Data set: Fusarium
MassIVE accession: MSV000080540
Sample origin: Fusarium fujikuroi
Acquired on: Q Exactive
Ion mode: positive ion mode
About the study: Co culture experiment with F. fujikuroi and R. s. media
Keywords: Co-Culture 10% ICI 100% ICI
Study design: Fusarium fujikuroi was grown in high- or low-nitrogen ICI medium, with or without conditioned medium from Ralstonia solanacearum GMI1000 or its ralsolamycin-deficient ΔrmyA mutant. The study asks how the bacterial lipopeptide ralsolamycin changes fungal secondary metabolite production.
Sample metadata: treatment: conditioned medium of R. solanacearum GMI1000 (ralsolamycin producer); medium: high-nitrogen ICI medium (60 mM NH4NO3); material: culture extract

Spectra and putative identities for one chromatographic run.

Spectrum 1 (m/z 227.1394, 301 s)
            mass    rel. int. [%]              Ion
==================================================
         73.0658               11 C4H9O+ loss of C7H10N2O2
         86.0609               16 C4H8NO+ loss of C7H11NO2
         86.0972               81 C5H12N+ loss of C6H7NO3
        101.0240                9 C4H5O3+ loss of C7H14N2
        101.0604               19 C5H9O2+ loss of C6H10N2O
        114.9831               11
        115.0758               27 C6H11O2+ loss of C5H8N2O
        127.0395                8 C6H7O3+ loss of C5H12N2
        181.1341               10 C10H17N2O+ loss of CH2O2
        227.1392              100 C11H19N2O3+ (precursor)
Assignment: C11H19N2O3+; most likely C11H18N2O3 as [M+H]+. No structure assigned. Likely class: Carboxylic acids and derivatives. Confidence 0.95.
Candidates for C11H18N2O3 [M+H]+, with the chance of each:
  6% CCC(C)C1NC(=O)C2C(O)CCN2C1=O
  5% CCC(C)C1NC(=O)C2CC(O)CN2C1=O
  3% CCC(C)C1NC(=O)C2CCC(O)N2C1=O
  86% other

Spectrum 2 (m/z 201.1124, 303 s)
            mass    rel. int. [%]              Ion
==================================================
         73.0658               49 C4H9O+ loss of C6H8O3
         83.0499                8 C5H7O+ loss of C5H10O3
         85.0292                6 C4H5O2+ loss of C6H12O2
        101.0240               18 C4H5O3+ loss of C6H12O
        101.0604              100 C5H9O2+ loss of C5H8O2
        111.0445               16 C6H7O2+ loss of C4H10O2
        129.0551               32 C6H9O3+ loss of C4H8O
        139.0756                7 C8H11O2+ loss of C2H6O2
        141.0912               10 C8H13O2+ loss of C2H4O2
        201.1125               15 C10H17O4+ (precursor)
Assignment: Ion formula C10H17O4+; adduct and structure open. Confidence 0.97.

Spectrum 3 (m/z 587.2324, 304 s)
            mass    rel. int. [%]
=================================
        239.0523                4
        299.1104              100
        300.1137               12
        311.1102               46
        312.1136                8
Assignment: No annotation.

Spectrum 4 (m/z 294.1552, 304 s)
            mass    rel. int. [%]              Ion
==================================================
         57.0346                5         C3H5O+
         73.0658                7         C4H9O+
        115.0758               17 C6H11O2+ loss of C6H13NO5
        117.0550               91 C5H9O3+ loss of C7H15NO4
        118.0583                5
        135.0656               40 C5H11O4+ loss of C7H13NO3
        143.0706              100
        144.0739                9
        159.0653                7 C7H11O4+ loss of C5H13NO3
        255.1201                5
Assignment: C12H24NO7+; most likely C12H20O7 as [M+NH4]+. No structure assigned. Confidence 0.92.

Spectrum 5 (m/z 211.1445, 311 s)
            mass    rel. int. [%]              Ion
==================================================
         69.0710                4 C5H9+ loss of C6H10N2O2
         70.0662               16 C4H8N+ loss of C7H11NO2
         86.0973               39 C5H12N+ loss of C6H7NO2
         97.1020                6 C7H13+ loss of C4H6N2O2
         98.0609                7 C5H8NO+ loss of C6H11NO
        113.0237                4
        121.0289                6
        139.0394                4
        183.1495                8 C10H19N2O+ loss of CO
        211.1445              100 C11H19N2O2+ (precursor)
Assignment: Ion formula C11H19N2O2+; adduct and structure open. Confidence 0.99.
Candidates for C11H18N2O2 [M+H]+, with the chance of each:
  25% Cyclo(proline-leucine), CC(C)CC1NC(=O)C2CCCN2C1=O
  75% other

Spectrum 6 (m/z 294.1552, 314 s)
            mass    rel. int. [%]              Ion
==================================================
         73.0658               12         C4H9O+
        101.0604                6 C5H9O2+ loss of C7H15NO5
        105.0706               11 C8H9+ loss of C4H15NO7
        109.1017                5 C8H13+ loss of C4H11NO7
        115.0758               13 C6H11O2+ loss of C6H13NO5
        117.0550               67 C5H9O3+ loss of C7H15NO4
        135.0656               33 C5H11O4+ loss of C7H13NO3
        143.0706              100
        144.0739                9
        149.1326                5 C11H17+ loss of CH7NO7
Assignment: C12H24NO7+; most likely C12H20O7 as [M+NH4]+. No structure assigned. Confidence 0.91.

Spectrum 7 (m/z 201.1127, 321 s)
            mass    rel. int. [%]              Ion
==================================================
        101.0240              100 C4H5O3+ loss of C6H12O
        102.0272                5
        129.0550               52 C6H9O3+ loss of C4H8O
        144.0809                8
        201.1122               29 C10H17O4+ (precursor)
Assignment: Ion formula C10H17O4+; adduct and structure open. Confidence 0.94.

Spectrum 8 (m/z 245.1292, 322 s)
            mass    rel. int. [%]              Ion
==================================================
        120.0812                4 C8H10N+ loss of C6H7NO2
        144.0811              100 C10H10N+ loss of C4H7NO2
        145.0845               11
        186.0917               14 C12H12NO+ loss of C2H5NO
        203.1182               60 C12H15N2O+ loss of C2H2O
        204.1217                9
        245.1286                5 C14H17N2O2+ (precursor)
Assignment: C14H17N2O2+; most likely C14H16N2O2 as [M+H]+. No structure assigned. Confidence 0.90.

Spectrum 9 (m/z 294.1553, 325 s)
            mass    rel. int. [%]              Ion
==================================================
         73.0658                9         C4H9O+
        101.0604                6 C5H9O2+ loss of C7H15NO5
        115.0758              100 C6H11O2+ loss of C6H13NO5
        116.0791                8
        117.0550               70 C5H9O3+ loss of C7H15NO4
        118.0584                4
        135.0656               24 C5H11O4+ loss of C7H13NO3
        143.0706               68
        144.0739                6
        145.0497                5 C6H9O4+ loss of C6H15NO3
Assignment: C12H24NO7+; most likely C12H20O7 as [M+NH4]+. No structure assigned. Confidence 0.92.

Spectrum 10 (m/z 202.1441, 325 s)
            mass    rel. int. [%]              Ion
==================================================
         71.0501               14 C4H7O+ loss of C6H13NO2
         86.0972              100 C5H12N+ loss of C5H8O3
         87.1005                5
        101.0240               56 C4H5O3+ loss of C6H15N
        101.0604                4 C5H9O2+ loss of C5H11NO
        129.0551               29 C6H9O3+ loss of C4H11N
        132.1023               47 C6H14NO2+ loss of C4H6O
        144.0810                7
        156.1384               15 C9H18NO+ loss of CH2O2
Assignment: C10H20NO3+; most likely C10H19NO3 as [M+H]+. No structure assigned. Likely class: Carboxylic acids and derivatives. Confidence 0.94.

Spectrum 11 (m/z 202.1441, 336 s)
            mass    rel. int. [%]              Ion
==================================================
         71.0501               19 C4H7O+ loss of C6H13NO2
         86.0972              100 C5H12N+ loss of C5H8O3
         87.1005                6
        101.0240               10 C4H5O3+ loss of C6H15N
        101.0604                6 C5H9O2+ loss of C5H11NO
        129.0551               12 C6H9O3+ loss of C4H11N
        132.1024               76 C6H14NO2+ loss of C4H6O
        133.1058                5
        141.0912                6 C8H13O2+ loss of C2H7NO
        156.1384                8 C9H18NO+ loss of CH2O2
Assignment: C10H20NO3+; most likely C10H19NO3 as [M+H]+. No structure assigned. Confidence 0.98.

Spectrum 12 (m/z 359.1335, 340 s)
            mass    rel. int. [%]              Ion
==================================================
         73.0658               39         C4H9O+
        101.0604               28        C5H9O2+
        111.0445               35        C6H7O2+
        115.0758               18       C6H11O2+
        129.0551               32        C6H9O3+
        137.0601               14        C8H9O2+
        143.0707              100
        171.0653               23 C8H11O4+ loss of C8H12O5
        201.0737               12
        341.1210               14
Assignment: Ion formula C16H23O9+; adduct and structure open. Confidence 0.94.

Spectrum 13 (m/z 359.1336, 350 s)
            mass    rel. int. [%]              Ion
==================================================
         73.0658               44         C4H9O+
        101.0604               39        C5H9O2+
        105.0705               38          C8H9+
        111.0445               31        C6H7O2+
        115.0758               28       C6H11O2+
        129.0551               31        C6H9O3+
        143.0706              100
        171.0654               18 C8H11O4+ loss of C8H12O5
        191.0594               16
        341.1212               14
Assignment: Ion formula C16H23O9+; adduct and structure open. Confidence 0.94.

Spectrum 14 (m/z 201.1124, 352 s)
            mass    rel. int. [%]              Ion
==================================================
         73.0658               17 C4H9O+ loss of C6H8O3
         83.0500               14 C5H7O+ loss of C5H10O3
         86.0608               15
        101.0240               19 C4H5O3+ loss of C6H12O
        101.0604               43 C5H9O2+ loss of C5H8O2
        111.0445               46 C6H7O2+ loss of C4H10O2
        129.0551               69 C6H9O3+ loss of C4H8O
        141.0913              100 C8H13O2+ loss of C2H4O2
        142.0947               10
        201.1124               20 C10H17O4+ (precursor)
Assignment: Ion formula C10H17O4+; adduct and structure open. Confidence 0.97.

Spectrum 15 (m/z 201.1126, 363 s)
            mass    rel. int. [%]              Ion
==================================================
         73.0658               26 C4H9O+ loss of C6H8O3
         83.0499               14 C5H7O+ loss of C5H10O3
        101.0240               27 C4H5O3+ loss of C6H12O
        101.0604               46 C5H9O2+ loss of C5H8O2
        111.0445               48 C6H7O2+ loss of C4H10O2
        129.0551               70 C6H9O3+ loss of C4H8O
        141.0913              100 C8H13O2+ loss of C2H4O2
        142.0946               10
        155.0703               10 C8H11O3+ loss of C2H6O
        201.1135               20 C10H17O4+ (precursor)
Assignment: Ion formula C10H17O4+; adduct and structure open. Confidence 0.97.
Candidates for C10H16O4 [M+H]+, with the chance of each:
  10% 1,6-dioxacyclododecane-7,12-dione, O=C1CCCCC(=O)OCCCCO1
  90% other

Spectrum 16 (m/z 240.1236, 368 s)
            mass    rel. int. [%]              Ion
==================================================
        105.0706              100 C8H9+ loss of C4H9NO4
        106.0738                7
        109.0289                7 C6H5O2+ loss of C6H13NO2
        119.0167                7
        177.0913               43 C11H13O2+ loss of CH5NO2
        178.0947                6
        205.0863               58 C12H13O3+ loss of H2O + NH3
        206.0898                9
        223.0966               22 C12H15O4+ loss of NH3
Assignment: C12H18NO4+; most likely C12H14O4 as [M+NH4]+. No structure assigned. Confidence 0.98.

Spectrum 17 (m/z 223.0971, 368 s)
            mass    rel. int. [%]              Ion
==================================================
         73.0658               82 C4H9O+ loss of C8H6O3
        101.0605               29 C5H9O2+ loss of C7H6O2
        109.0289               57 C6H5O2+ loss of C6H10O2
        115.0758               79 C6H11O2+ loss of C6H4O2
        121.0289               31 C7H5O2+ loss of C5H10O2
        121.0653               45 C8H9O+ loss of C4H6O3
        149.0963               20 C10H13O+ loss of C2H2O3
        159.0806               14 C11H11O+ loss of CH2O2 + H2O
        177.0912              100 C11H13O2+ loss of CH2O2
        205.0862               31 C12H13O3+ loss of H2O
Assignment: C12H15O4+; most likely C12H14O4 as [M+H]+. No structure assigned. Confidence 0.96.

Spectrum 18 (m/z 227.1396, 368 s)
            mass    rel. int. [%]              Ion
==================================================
         73.0658               10 C4H9O+ loss of C7H10N2O2
         83.0500                9 C5H7O+ loss of C6H12N2O2
         86.0609               15 C4H8NO+ loss of C7H11NO2
         86.0973               45 C5H12N+ loss of C6H7NO3
        114.9831               20
        115.0758               48 C6H11O2+ loss of C5H8N2O
        145.0499               19
        155.0704               23 C8H11O3+ loss of C3H8N2
        181.1339               12 C10H17N2O+ loss of CH2O2
        227.1393              100 C11H19N2O3+ (precursor)
Assignment: C11H19N2O3+; most likely C11H18N2O3 as [M+H]+. No structure assigned. Likely class: Carboxylic acids and derivatives. Confidence 0.93.

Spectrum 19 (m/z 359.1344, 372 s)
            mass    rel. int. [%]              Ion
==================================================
         73.0658               40         C4H9O+
        101.0604               24        C5H9O2+
        111.0446               30        C6H7O2+
        115.0758               26       C6H11O2+
        129.0552               28        C6H9O3+
        139.0757                9       C8H11O2+
        143.0706              100
        144.0737                8
        171.0655               18 C8H11O4+ loss of C8H12O5
        181.0862               14 C10H13O3+ loss of C6H10O6
Assignment: Ion formula C16H23O9+; adduct and structure open. Confidence 0.94.

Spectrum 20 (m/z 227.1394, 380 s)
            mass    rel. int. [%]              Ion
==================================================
         83.0500               18 C5H7O+ loss of C6H12N2O2
         85.0292               11 C4H5O2+ loss of C7H14N2O
         86.0608               23 C4H8NO+ loss of C7H11NO2
         86.0972               56 C5H12N+ loss of C6H7NO3
        109.0653               10 C7H9O+ loss of C4H10N2O2
        114.9831               16
        115.0758               35 C6H11O2+ loss of C5H8N2O
        145.0498               22
        181.1339               17 C10H17N2O+ loss of CH2O2
        227.1393              100 C11H19N2O3+ (precursor)
Assignment: C11H19N2O3+; most likely C11H18N2O3 as [M+H]+. No structure assigned. Likely class: Carboxylic acids and derivatives. Confidence 0.92.

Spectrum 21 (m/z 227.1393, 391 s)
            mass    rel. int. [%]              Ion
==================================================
         71.0502               13 C4H7O+ loss of C7H12N2O2
         83.0500               12 C5H7O+ loss of C6H12N2O2
         85.0656               11 C5H9O+ loss of C6H10N2O2
         86.0608               15 C4H8NO+ loss of C7H11NO2
         86.0972               48 C5H12N+ loss of C6H7NO3
        113.0602               40 C6H9O2+ loss of C5H10N2O
        114.0555               13 C5H8NO2+ loss of C6H11NO
        115.0758               36 C6H11O2+ loss of C5H8N2O
        145.0498               33
        227.1396              100 C11H19N2O3+ (precursor)
Assignment: C11H19N2O3+; most likely C11H18N2O3 as [M+H]+. No structure assigned. Likely class: Carboxylic acids and derivatives. Confidence 0.99.

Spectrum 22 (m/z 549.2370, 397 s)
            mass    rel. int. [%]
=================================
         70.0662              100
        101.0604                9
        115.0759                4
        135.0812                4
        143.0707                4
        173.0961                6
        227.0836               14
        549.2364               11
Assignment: No annotation.

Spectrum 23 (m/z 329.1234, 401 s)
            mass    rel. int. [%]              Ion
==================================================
         85.0656               19         C5H9O+
        101.0604               14        C5H9O2+
        111.0445               68        C6H7O2+
        113.0602              100        C6H9O2+
        115.0757               17       C6H11O2+
        121.0652               19         C8H9O+
        129.0551               29        C6H9O3+
        143.0706               14
        171.0653               36 C8H11O4+ loss of C7H10O4
        201.0762               13 C9H13O5+ loss of C6H8O3
Assignment: C15H21O8+; most likely C15H20O8 as [M+H]+. No structure assigned. Confidence 0.76.

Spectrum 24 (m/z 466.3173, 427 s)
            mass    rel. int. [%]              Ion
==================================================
         76.0403               47       C2H6NO2+
        143.0707               30
        158.0813               30      C7H12NO3+
        227.1431               32       C16H19O+
        319.2422               59 C24H31+ loss of C2H13NO6
        337.2528               96 C24H33O+ loss of C2H11NO5
        338.2563               28
        412.2847              100 C26H38NO3+ loss of 3 H2O
        413.2881               32
        430.2956               31 C26H40NO4+ loss of 2 H2O
Assignment: Tentative: glycocholic acid (C26H43NO6, [M+H]+), CC(CCC(=O)NCC(=O)O)C1CCC2C3C(O)CC4CC(O)CCC4(C)C3CC(O)C12C, or a close isomer. Could also be glycohyocholic acid (CC(CCC(=O)NCC(=O)O)C1CCC2C3C(O)C(O)C4CC(O)CCC4(C)C3CCC12C).

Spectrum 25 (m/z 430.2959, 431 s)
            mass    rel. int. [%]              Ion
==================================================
         76.0403               47       C2H6NO2+
        143.0707               34
        158.0813               38      C7H12NO3+
        209.1332               33        C16H17+
        213.1639               27        C16H21+
        227.1436               38       C16H19O+
        319.2419               55 C24H31+ loss of C2H9NO4
        337.2529              100 C24H33O+ loss of C2H7NO3
        338.2560               29
        412.2847               88 C26H38NO3+ loss of H2O
Assignment: Ion formula C26H40NO4+; adduct and structure open. Likely class: Steroids and steroid derivatives. Confidence 1.00.

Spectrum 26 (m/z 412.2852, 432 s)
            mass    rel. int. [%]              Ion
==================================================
         76.0403               56       C2H6NO2+
        105.0706               41          C8H9+
        115.0759               35       C6H11O2+
        143.0707               78
        158.0813               37      C7H12NO3+
        209.1331               35        C16H17+
        227.1426               37
        319.2426               55 C24H31+ loss of C2H7NO3
        337.2529              100 C24H33O+ loss of C2H5NO2
        412.2847               71 C26H38NO3+ (precursor)
Assignment: Ion formula C26H38NO3+; adduct and structure open. This ion alone may not settle the call. Confidence 0.94.

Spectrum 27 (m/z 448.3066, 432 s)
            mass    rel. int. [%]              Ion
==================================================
         76.0403               38       C2H6NO2+
        158.0813               31      C7H12NO3+
        209.1328               26        C16H17+
        213.1640               25        C16H21+
        227.1433               33       C16H19O+
        319.2423               56 C24H31+ loss of C2H11NO5
        337.2527              100 C24H33O+ loss of C2H9NO4
        338.2563               32
        412.2845               96 C26H38NO3+ loss of 2 H2O
        413.2882               31
Assignment: Ion formula C26H42NO5+; adduct and structure open. Confidence 1.00.

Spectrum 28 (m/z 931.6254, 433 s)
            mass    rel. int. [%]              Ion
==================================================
         76.0403                5       C2H6NO2+
        158.0812                5      C7H12NO3+
        227.1431                5       C16H19O+
        319.2420               14        C24H31+
        337.2525               42       C24H33O+
        338.2559               11
        412.2844              100     C26H38NO3+
        413.2876               29
        430.2948               16
        431.2983                5
Assignment: Ion formula C52H87N2O12+; adduct and structure open. Likely class: Steroids and steroid derivatives. Confidence 1.00.
Candidates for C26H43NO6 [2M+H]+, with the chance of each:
  30% glycocholic acid, CC(CCC(=O)NCC(=O)O)C1CCC2C3C(O)CC4CC(O)CCC4(C)C3CC(O)C12C
  70% other

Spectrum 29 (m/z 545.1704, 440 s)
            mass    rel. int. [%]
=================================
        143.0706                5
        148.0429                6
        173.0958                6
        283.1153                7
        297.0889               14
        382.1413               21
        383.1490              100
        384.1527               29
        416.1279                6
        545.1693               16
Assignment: Unknown.

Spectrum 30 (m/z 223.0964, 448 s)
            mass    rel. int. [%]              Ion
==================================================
         95.0863                8 C7H11+ loss of C5H4O4
        109.1017                8 C8H13+ loss of C4H2O4
        135.0808               22 C9H11O+ loss of C3H4O3
        135.1173                9 C10H15+ loss of C2O4
        163.0755               20 C10H11O2+ loss of C2H4O2
        165.0912               12 C10H13O2+ loss of C2H2O2
        183.1019               11
        191.0706               14 C11H11O3+ loss of CH4O
        200.9727                8
        223.0966              100 C12H15O4+ (precursor)
Assignment: Ion formula C12H15O4+; adduct and structure open. Confidence 1.00.
